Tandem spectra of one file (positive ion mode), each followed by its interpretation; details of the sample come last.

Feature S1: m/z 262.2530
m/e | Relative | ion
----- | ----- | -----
262.2529 | 100 | C18H32N+ (precursor)
95.0861 | 29 | C7H11+
81.0705 | 25 | C6H9+
107.0859 | 22 | C8H11+
119.0858 | 17 | C9H11+
121.1015 | 16 | C9H13+
93.0704 | 15 | C7H9+
105.0703 | 14 | C8H9+
124.1124 | 14 | C8H14N+
133.1012 | 12 | 
84.0813 | 12 | C5H10N+
234.1850 | 12 | 
109.1015 | 10 | C8H13+
245.2265 | 9 | C18H29+
135.1171 | 9 | C10H15+
149.1327 | 8 | C11H17+
144.1019 | 8 | 
79.0549 | 6 | C6H7+
138.1278 | 6 | C9H16N+
83.0862 | 5 | C6H11+
91.0548 | 5 | C7H7+
123.1166 | 5 | C9H15+
244.1398 | 4 | 
147.1169 | 4 | C11H15+
163.1482 | 3 | C12H19+
189.1638 | 3 | C14H21+
89.1077 | 3 | 
97.1016 | 2 | C7H13+
175.1483 | 2 | C13H19+
203.1791 | 2 | C15H23+
98.0968 | 2 | C6H12N+
137.1326 | 2 | C10H17+
161.1326 | 2 | C12H17+
173.1319 | 2 | 
112.1124 | 2 | C7H14N+
100.0762 | 2 | 
Call: The ion is C18H32N+. Observed at 9.3 min.

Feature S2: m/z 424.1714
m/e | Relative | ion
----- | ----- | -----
120.0811 | 100 | C8H10N+
166.0863 | 87 | C9H12NO2+
295.1289 | 27 | C14H19N2O5+
186.0914 | 21 | C12H12NO+
84.0450 | 16 | C4H6NO+
232.0968 | 14 | C13H14NO3+
130.0500 | 14 | C5H8NO3+
278.1022 | 10 | C14H16NO5+
131.0493 | 4 | C9H7O+
241.0825 | 4 | C10H13N2O5+
102.0555 | 4 | 
407.1353 | 4 | 
149.0598 | 3 | 
389.1224 | 3 | 
Call: Likely formula C19H25N3O8 ([M+H]+, ion C19H26N3O8+). Class: Carboxylic acids and derivatives. Observed at 3.4 min.
Ranked candidates for C19H25N3O8 [M+H]+: 0.17 NC(CCC(=O)NC(CCC(=O)NC(Cc1ccccc1)C(=O)O)C(=O)O)C(=O)O (in silico) | 0.03 NC(CCC(=O)NC(CCC(=O)O)C(=O)NC(Cc1ccccc1)C(=O)O)C(=O)O (in silico) | 0.80 not listed

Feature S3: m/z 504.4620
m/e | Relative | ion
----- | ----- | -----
227.2006 | 100 | C14H27O2+
255.2319 | 18 | C16H31O2+
213.1850 | 12 | C13H25O2+
199.1694 | 9 | C12H23O2+
241.2165 | 5 | C15H29O2+
Call: Best ion formula, uncertain: C29H62NO5+. Observed at 11.9 min.

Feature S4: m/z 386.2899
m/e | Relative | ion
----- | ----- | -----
144.0656 | 100 | C6H10NO3+
176.0919 | 60 | C7H14NO4+
116.0709 | 49 | C5H10NO2+
84.0450 | 35 | C4H6NO+
158.0813 | 30 | C7H12NO3+
98.0606 | 22 | C5H8NO+
95.0861 | 12 | C7H11+
386.2941 | 10 | C21H40NO5+ (precursor)
81.0706 | 10 | C6H9+
109.1018 | 8 | C8H13+
83.0862 | 7 | C6H11+
159.0656 | 7 | C7H11O4+
97.1018 | 6 | C7H13+
336.3275 | 6 | 
319.2995 | 6 | 
121.1019 | 5 | 
133.1016 | 5 | 
123.1174 | 5 | C9H15+
135.1173 | 4 | 
368.2618 | 4 | 
161.0960 | 4 | 
93.0703 | 4 | 
149.1329 | 4 | 
119.0861 | 4 | 
368.3525 | 4 | 
85.0652 | 4 | 
161.1333 | 3 | 
369.2455 | 3 | 
159.1174 | 3 | 
107.0859 | 3 | 
Call: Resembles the [M+H]+ spectrum of aminoadipic-acid-C14:0 (CCCCCCCCCCCCCC(=O)NC(CCCC(=O)O)C(=O)O, m/z 372.2744); the precursor differs by +CH2. That gives C21H39NO5 ([M+H]+). Suggests one more CH2 (methylated form or homolog). The formula is firmer than the structure. Observed at 10.9 min.

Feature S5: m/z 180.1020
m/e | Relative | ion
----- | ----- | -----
180.1022 | 100 | C10H14NO2+ (precursor)
152.0706 | 8 | C8H10NO2+
162.0910 | 6 | C10H12NO+
107.0734 | 5 | C7H9N+•
120.0807 | 3 | C8H10N+
134.0965 | 3 | C9H12N+
121.0890 | 3 | C8H11N+•
136.0758 | 2 | C8H10NO+
162.0554 | 2 | 
152.1071 | 2 | C9H14NO+
103.0394 | 2 | 
110.0352 | 2 | 
137.0823 | 2 | 
138.0913 | 2 | C8H12NO+
134.0603 | 2 | C8H8NO+
148.0756 | 1 | C9H10NO+
138.0577 | 1 | 
124.0759 | 1 | C7H10NO+
121.0652 | 1 | C8H9O+
86.0969 | 1 | 
153.0410 | 1 | 
113.0602 | 1 | C6H9O2+
162.1276 | 1 | 
138.1012 | 1 | 
106.0656 | 1 | C7H8N+
85.0292 | 1 | C4H5O2+
95.0499 | 1 | C6H7O+
153.0665 | 1 | 
135.0798 | 1 | 
140.9569 | 1 | 
84.0815 | 1 | C5H10N+
110.0605 | 1 | C6H8NO+
Call: The ion is C10H14NO2+. Observed at 1.0 min.

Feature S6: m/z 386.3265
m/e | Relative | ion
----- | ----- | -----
85.0290 | 100 | C4H5O2+
386.3262 | 59 | C22H44NO4+ (precursor)
95.0861 | 11 | C7H11+
369.2047 | 9 | 
133.1014 | 9 | 
81.0706 | 9 | C6H9+
327.2544 | 8 | C19H35O4+
119.0860 | 8 | C9H11+
351.1971 | 7 | 
107.0858 | 7 | C8H11+
105.0701 | 6 | C8H9+
145.1017 | 6 | 
157.1012 | 6 | C12H13+
323.2010 | 5 | 
368.2272 | 5 | 
121.1013 | 5 | C9H13+
109.1014 | 5 | C8H13+
181.1221 | 5 | C11H17O2+
171.1170 | 5 | C13H15+
159.1170 | 5 | C12H15+
123.0804 | 4 | C8H11O+
93.0703 | 4 | C7H9+
123.1171 | 4 | C9H15+
135.1161 | 4 | 
147.1172 | 4 | 
135.0805 | 4 | 
95.0495 | 4 | 
99.0443 | 4 | 
91.0547 | 4 | 
111.0441 | 3 | 
269.2482 | 3 | 
97.0652 | 3 | 
131.0857 | 3 | 
144.1022 | 3 | 
161.0959 | 3 | 
83.0859 | 3 | 
Call: Fragments are those of a acylcarnitine. Mass fits CAR 15:0, C22H43NO4, as [M+H]+. The spectrum gives chain length, not branching or attachment site. Observed at 10.2 min.

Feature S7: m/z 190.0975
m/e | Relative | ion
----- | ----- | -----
190.0977 | 100 | C10H12N3O+ (precursor)
172.0870 | 13 | C10H10N3+
120.0812 | 2 | C8H10N+
145.0759 | 1 | C9H9N2+
137.0056 | 1 | 
162.0917 | 1 | 
91.0548 | 1 | C7H7+
Call: The ion is C10H12N3O+. Observed at 3.7 min.

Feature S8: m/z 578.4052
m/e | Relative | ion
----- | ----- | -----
578.4062 | 100 | C33H56NO7+ (precursor)
184.0733 | 14 | C9H12O4+•
95.0860 | 11 | C7H11+
81.0706 | 8 | C6H9+
518.3864 | 8 | C31H52NO5+
105.0704 | 7 | C8H9+
133.1017 | 7 | 
500.3728 | 7 | 
109.1018 | 6 | C8H13+
145.1016 | 6 | 
79.0551 | 6 | C6H7+
107.0862 | 6 | C8H11+
560.3959 | 6 | C33H54NO6+
121.1017 | 6 | C9H13+
93.0705 | 6 | C7H9+
159.1173 | 5 | C12H15+
104.1076 | 5 | C5H14NO+
119.0860 | 5 | C9H11+
83.0862 | 5 | C6H11+
91.0550 | 5 | C7H7+
135.0807 | 5 | C9H11O+
294.2078 | 4 | C17H28NO3+
147.1174 | 4 | C11H15+
131.0858 | 4 | C10H11+
175.1127 | 4 | C12H15O+
156.1032 | 4 | C8H14NO2+
123.1169 | 4 | C9H15+
157.1010 | 4 | C12H13+
95.0497 | 4 | C6H7O+
109.0652 | 4 | C7H9O+
159.0810 | 4 | C11H11O+
163.1122 | 4 | C11H15O+
173.1330 | 4 | C13H17+
143.0863 | 4 | C11H11+
123.0809 | 4 | C8H11O+
199.1481 | 4 | C15H19+
Call: Level 4: C33H55NO7 | [M+H]+. Observed at 10.4 min.

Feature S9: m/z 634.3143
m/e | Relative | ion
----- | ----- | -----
634.3137 | 100 | C33H41FN7O5+ (precursor)
616.3040 | 85 | C33H39FN7O4+
97.0653 | 53 | C6H9O+
598.2908 | 51 | C33H38N6O5+•
82.0657 | 49 | C5H8N+
410.1728 | 43 | 
208.0886 | 43 | C10H11FN3O+
80.0500 | 39 | 
392.1613 | 34 | C22H22N3O4+
192.1385 | 27 | C12H18NO+
320.1779 | 25 | C17H23FN3O2+
184.0732 | 24 | 
470.2523 | 23 | 
104.1072 | 15 | C5H14NO+
282.1343 | 11 | C14H20NO5+
132.0811 | 10 | C9H10N+
93.0702 | 10 | C7H9+
95.0861 | 9 | C7H11+
81.0704 | 9 | C6H9+
107.0859 | 9 | C8H11+
264.1229 | 9 | 
149.0963 | 8 | C10H13O+
155.0860 | 7 | C12H11+
131.0857 | 7 | C10H11+
84.0814 | 7 | C5H10N+
109.1015 | 7 | C8H13+
95.0496 | 7 | 
488.2639 | 7 | C23H34N7O5+
135.0808 | 7 | C9H11O+
121.1021 | 7 | 
133.1012 | 7 | 
119.0860 | 7 | C9H11+
133.0887 | 7 | 
86.0969 | 6 | C5H12N+
83.0497 | 6 | C5H7O+
91.0546 | 6 | C7H7+
Call: Formula C33H40FN7O5 ([M+H]+), rings plus double bonds: 17. No structure assigned. Observed at 9.6 min.

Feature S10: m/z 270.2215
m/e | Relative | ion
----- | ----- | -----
136.1122 | 100 | C9H14N+
270.2217 | 76 | C19H28N+ (precursor)
93.0704 | 10 | C7H9+
123.1045 | 9 | 
84.0814 | 8 | C5H10N+
105.0702 | 8 | C8H9+
124.1122 | 7 | C8H14N+
145.1011 | 6 | 
91.0547 | 6 | C7H7+
95.0861 | 6 | C7H11+
81.0706 | 6 | C6H9+
134.0967 | 5 | C9H12N+
119.0857 | 5 | C9H11+
131.0858 | 5 | C10H11+
95.0735 | 5 | 
108.0813 | 4 | C7H10N+
110.0969 | 4 | 
121.1013 | 3 | 
79.0550 | 3 | 
107.0861 | 3 | 
117.0700 | 3 | 
Call: The ion is C19H28N+. Observed at 8.3 min.

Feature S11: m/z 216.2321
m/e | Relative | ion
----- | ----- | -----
198.2218 | 100 | C13H28N+
83.0861 | 14 | C6H11+
97.1016 | 10 | C7H13+
216.2320 | 8 | C13H30NO+ (precursor)
Call: The ion is C13H30NO+. Observed at 8.5 min.

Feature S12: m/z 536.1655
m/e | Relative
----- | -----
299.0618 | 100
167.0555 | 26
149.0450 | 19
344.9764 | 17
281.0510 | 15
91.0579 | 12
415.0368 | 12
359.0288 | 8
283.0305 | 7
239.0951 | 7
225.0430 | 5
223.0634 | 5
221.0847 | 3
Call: No confident match or formula. Observed at 11.7 min.

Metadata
Source given for the study: environmental samples
MS platform: Q Exactive
Preparation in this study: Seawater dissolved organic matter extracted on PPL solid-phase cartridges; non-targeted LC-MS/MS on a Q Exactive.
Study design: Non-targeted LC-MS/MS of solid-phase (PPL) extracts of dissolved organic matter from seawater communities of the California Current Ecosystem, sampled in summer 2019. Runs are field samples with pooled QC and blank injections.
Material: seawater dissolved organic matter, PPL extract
Extract: PPL solid-phase extraction
Setting: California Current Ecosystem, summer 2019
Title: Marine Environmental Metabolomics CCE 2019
